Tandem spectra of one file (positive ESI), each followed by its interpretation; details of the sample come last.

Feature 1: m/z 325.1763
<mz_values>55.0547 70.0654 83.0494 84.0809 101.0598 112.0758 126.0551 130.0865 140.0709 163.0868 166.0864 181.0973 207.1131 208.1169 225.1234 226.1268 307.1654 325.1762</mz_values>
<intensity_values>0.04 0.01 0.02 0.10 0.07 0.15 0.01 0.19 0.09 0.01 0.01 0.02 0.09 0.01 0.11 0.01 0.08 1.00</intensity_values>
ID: Tentative composition C16H25N2O5+. It comes off at 2.4 min.

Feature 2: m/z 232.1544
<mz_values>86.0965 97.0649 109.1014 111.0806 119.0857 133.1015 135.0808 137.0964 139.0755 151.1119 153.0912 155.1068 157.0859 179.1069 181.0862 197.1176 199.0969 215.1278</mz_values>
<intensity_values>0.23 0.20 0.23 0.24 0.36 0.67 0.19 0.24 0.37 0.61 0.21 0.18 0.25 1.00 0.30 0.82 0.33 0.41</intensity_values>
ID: The ion is C11H22NO4+. It comes off at 2.4 min.

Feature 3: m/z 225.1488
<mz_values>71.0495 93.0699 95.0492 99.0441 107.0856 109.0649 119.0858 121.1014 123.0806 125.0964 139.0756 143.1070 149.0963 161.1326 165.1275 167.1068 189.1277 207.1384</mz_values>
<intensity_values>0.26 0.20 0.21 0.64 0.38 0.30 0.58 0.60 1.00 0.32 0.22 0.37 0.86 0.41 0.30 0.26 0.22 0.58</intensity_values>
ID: The ion is C13H21O3+. It comes off at 2.5 min.

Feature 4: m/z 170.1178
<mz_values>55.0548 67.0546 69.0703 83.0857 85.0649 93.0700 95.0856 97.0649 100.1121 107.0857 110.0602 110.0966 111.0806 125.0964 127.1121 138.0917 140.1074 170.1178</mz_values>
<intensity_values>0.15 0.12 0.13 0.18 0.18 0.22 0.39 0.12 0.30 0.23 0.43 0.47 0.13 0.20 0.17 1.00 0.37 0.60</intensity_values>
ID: The ion is C9H16NO2+. It comes off at 2.5 min.

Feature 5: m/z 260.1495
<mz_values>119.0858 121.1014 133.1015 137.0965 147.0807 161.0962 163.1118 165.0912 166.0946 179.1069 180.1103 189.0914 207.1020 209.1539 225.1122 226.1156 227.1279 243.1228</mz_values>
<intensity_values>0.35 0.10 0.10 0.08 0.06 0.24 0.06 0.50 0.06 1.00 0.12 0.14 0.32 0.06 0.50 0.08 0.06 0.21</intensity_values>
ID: The ion is C12H22NO5+. It comes off at 2.7 min.

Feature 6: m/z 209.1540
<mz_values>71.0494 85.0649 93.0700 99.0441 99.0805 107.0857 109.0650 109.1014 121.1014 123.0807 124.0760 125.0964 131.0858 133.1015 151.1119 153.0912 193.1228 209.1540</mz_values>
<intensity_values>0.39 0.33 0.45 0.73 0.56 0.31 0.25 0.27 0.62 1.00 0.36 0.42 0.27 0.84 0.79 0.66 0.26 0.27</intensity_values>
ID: The ion is C13H21O2+. It comes off at 2.7 min.

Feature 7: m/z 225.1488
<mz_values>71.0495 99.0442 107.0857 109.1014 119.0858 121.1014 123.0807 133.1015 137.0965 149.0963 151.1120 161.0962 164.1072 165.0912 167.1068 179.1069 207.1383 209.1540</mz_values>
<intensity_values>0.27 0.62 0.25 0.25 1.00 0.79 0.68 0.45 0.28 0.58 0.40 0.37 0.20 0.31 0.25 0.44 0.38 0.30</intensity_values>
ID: The ion is C13H21O3+. It comes off at 2.7 min.

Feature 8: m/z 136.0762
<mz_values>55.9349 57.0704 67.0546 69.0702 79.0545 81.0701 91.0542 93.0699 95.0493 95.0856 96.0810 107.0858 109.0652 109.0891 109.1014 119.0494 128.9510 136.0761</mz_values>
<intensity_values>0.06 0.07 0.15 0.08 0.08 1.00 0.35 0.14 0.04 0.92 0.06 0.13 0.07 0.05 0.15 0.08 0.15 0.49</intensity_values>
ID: The ion is C8H10NO+. It comes off at 2.8 min.

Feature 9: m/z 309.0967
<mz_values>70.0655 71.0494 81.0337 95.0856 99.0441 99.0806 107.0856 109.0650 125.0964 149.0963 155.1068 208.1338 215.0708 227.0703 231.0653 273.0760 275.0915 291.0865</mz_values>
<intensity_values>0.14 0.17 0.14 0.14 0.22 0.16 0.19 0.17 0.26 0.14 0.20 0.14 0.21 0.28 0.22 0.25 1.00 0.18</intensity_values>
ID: Precursor ion composition C15H17O7+; no structure assigned. It comes off at 2.8 min.

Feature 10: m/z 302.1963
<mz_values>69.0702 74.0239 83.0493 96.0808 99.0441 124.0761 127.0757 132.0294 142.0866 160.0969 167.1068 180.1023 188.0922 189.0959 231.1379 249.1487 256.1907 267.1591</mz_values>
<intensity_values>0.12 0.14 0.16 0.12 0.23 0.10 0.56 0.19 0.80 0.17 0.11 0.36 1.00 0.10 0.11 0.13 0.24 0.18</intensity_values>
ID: Ion C15H28NO5+, likely [M+H]+ of C15H27NO5; structure open. It comes off at 2.8 min.

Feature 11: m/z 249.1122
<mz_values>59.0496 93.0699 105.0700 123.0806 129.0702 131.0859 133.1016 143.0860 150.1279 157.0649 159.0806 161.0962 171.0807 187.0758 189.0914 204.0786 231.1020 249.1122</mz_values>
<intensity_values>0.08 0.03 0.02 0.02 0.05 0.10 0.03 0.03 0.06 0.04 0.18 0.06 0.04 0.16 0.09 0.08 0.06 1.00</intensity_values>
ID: The ion is C14H17O4+. It comes off at 2.8 min.

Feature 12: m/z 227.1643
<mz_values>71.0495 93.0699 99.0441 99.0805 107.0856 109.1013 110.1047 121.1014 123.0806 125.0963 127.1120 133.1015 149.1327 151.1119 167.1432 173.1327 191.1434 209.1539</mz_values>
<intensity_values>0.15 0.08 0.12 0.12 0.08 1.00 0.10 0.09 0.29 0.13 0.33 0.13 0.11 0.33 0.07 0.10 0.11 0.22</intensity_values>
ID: The ion is C13H23O3+. It comes off at 2.9 min.

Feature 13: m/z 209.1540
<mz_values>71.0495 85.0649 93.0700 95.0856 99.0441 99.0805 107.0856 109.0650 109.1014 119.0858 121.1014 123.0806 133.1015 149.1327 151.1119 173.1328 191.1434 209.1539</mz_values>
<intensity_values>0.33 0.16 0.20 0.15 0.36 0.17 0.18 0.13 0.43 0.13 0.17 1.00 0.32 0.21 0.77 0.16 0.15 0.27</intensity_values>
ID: The ion is C13H21O2+. It comes off at 2.9 min.

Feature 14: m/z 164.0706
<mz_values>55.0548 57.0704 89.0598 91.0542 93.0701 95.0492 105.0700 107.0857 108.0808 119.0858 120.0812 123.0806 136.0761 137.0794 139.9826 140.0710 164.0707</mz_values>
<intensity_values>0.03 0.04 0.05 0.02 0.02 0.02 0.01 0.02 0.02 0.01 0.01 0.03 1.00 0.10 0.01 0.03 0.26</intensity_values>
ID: The ion is C9H10NO2+. It comes off at 2.9 min.

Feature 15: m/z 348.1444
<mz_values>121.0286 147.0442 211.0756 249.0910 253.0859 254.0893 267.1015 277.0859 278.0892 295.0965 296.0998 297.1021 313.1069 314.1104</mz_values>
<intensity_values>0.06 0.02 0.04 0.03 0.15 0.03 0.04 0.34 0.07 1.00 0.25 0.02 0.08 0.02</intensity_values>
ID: The ion is C18H22NO6+. It comes off at 3.0 min.

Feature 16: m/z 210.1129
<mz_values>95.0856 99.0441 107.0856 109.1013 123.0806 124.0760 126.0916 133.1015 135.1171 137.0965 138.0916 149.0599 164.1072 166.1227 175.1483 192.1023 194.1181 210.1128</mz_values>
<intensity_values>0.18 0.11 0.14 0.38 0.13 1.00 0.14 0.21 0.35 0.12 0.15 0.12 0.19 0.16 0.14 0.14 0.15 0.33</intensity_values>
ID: The ion is C11H16NO3+. It comes off at 3.0 min.

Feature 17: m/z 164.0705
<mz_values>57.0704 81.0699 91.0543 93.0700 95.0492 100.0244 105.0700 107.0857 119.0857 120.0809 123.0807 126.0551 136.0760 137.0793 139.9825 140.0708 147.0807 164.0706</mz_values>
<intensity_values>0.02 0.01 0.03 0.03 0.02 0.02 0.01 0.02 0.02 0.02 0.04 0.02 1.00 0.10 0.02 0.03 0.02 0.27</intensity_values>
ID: The ion is C9H10NO2+. It comes off at 3.1 min.
Candidates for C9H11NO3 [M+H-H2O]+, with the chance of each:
- 0.15 Tyrosine, NC(Cc1ccc(O)cc1)C(=O)O
- 0.05 2-(2-imino-6-oxocyclohexylidene)propanoic acid, CC(C(=O)O)=C1C(=N)CCCC1=O
- 0.04 CC(=O)c1c(CO)cnc(C)c1O
- 0.03 3-Hydroxyphenylalanine, NC(Cc1cccc(O)c1)C(=O)O
- 0.73 none of these

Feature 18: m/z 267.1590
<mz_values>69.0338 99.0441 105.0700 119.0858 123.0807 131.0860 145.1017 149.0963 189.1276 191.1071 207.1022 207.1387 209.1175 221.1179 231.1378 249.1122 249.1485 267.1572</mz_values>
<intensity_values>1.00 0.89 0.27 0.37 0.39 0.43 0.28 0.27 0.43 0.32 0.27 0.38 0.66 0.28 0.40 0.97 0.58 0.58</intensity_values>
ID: The ion is C15H23O4+. It comes off at 3.1 min.
Candidates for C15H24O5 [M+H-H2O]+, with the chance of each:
- 0.07 Dihydroartemisinin, CC1CCC2C(C)C(O)OC3OC4(C)CCC1C32OO4
- 0.03 CC(=O)CC(O)C1(C)CCC2OC(C)(C=O)CCC2O1
- 0.90 none of these

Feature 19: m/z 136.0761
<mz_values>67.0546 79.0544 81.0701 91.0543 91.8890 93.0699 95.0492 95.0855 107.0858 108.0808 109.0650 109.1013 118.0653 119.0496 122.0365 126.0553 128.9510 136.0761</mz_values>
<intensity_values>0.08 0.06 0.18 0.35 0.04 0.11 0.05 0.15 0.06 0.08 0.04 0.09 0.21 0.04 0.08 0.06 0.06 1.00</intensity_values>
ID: The ion is C8H10NO+. It comes off at 3.1 min.

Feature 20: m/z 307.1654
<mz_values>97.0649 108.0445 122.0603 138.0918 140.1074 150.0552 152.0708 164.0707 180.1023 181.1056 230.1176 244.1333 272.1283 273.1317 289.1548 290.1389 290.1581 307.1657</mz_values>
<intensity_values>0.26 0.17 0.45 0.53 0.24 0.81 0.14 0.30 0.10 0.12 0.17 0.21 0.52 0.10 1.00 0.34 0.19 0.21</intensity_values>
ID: The ion is C16H23N2O4+. It comes off at 3.2 min.

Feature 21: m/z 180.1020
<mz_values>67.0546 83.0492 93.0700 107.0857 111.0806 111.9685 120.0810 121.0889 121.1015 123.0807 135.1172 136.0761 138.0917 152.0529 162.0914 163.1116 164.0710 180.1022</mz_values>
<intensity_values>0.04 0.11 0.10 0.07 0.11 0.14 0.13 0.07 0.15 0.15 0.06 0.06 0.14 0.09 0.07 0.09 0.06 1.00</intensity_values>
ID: The ion is C10H14NO2+. May be an in-source fragment. It comes off at 3.2 min.

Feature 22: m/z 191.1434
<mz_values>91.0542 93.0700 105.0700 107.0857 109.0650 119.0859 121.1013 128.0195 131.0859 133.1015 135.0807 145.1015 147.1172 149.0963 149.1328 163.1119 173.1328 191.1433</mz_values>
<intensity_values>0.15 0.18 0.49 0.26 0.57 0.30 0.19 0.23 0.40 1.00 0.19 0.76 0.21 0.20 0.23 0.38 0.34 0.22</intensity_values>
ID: The ion is C13H19O+. It comes off at 3.3 min.

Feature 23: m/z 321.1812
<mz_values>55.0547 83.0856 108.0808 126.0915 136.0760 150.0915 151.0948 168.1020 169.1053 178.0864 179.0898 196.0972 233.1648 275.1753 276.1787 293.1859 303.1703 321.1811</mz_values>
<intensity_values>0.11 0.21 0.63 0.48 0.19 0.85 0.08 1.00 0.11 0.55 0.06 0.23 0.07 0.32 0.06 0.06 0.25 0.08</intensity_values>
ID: The ion is C17H25N2O4+. It comes off at 3.3 min.

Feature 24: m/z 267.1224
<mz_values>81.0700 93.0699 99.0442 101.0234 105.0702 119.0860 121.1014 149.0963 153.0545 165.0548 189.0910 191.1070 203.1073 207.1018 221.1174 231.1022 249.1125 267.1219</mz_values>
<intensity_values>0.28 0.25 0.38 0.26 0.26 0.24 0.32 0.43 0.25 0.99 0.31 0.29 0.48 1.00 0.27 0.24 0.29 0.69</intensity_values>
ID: Tentative composition C14H19O5+. It comes off at 3.3 min.

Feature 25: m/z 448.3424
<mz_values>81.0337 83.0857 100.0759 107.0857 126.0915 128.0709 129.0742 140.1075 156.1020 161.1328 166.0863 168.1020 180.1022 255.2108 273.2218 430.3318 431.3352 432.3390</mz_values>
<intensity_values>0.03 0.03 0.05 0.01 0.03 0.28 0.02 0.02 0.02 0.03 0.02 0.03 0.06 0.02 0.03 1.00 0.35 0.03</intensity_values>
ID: The ion is C27H46NO4+. Class: Steroids and steroid derivatives. It comes off at 3.4 min.

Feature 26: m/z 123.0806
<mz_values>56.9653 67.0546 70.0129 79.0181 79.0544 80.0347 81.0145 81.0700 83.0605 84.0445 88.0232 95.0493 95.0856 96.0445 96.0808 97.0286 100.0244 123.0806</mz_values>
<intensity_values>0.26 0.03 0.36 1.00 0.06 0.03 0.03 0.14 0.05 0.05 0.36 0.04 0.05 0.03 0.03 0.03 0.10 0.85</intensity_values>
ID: Ion C8H11O+, likely [M+H]+ of C8H10O; structure open. It comes off at 3.5 min.

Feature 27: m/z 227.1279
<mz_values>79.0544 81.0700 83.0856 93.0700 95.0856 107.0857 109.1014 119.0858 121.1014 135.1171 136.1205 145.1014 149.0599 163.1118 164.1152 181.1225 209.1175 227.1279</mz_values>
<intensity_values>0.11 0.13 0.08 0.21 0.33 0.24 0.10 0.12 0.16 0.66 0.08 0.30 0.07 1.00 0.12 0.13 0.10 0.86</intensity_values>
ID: Level 3: related to the [M+H]+ ion of Dodecanedioic acid, O=C(O)CCCCCCCCCCC(=O)O, with -H4 (-4.0313 Da). Likely C12H18O4, observed as [M+H]+. Treat the relationship as a lead only. It comes off at 3.5 min.

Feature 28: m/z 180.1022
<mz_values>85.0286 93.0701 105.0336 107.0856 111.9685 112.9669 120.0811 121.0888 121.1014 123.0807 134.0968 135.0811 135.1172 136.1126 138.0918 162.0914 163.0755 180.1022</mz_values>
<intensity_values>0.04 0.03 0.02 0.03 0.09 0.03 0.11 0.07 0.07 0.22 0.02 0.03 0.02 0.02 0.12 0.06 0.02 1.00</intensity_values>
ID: The ion is C10H14NO2+. May be an in-source fragment. It comes off at 3.6 min.

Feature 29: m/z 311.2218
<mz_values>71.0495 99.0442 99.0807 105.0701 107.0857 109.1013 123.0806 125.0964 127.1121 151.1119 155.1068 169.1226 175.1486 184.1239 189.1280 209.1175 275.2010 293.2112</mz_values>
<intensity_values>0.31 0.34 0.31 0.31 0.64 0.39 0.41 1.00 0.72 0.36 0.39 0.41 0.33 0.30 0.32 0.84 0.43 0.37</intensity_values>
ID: The ion is C18H31O4+. It comes off at 3.7 min.

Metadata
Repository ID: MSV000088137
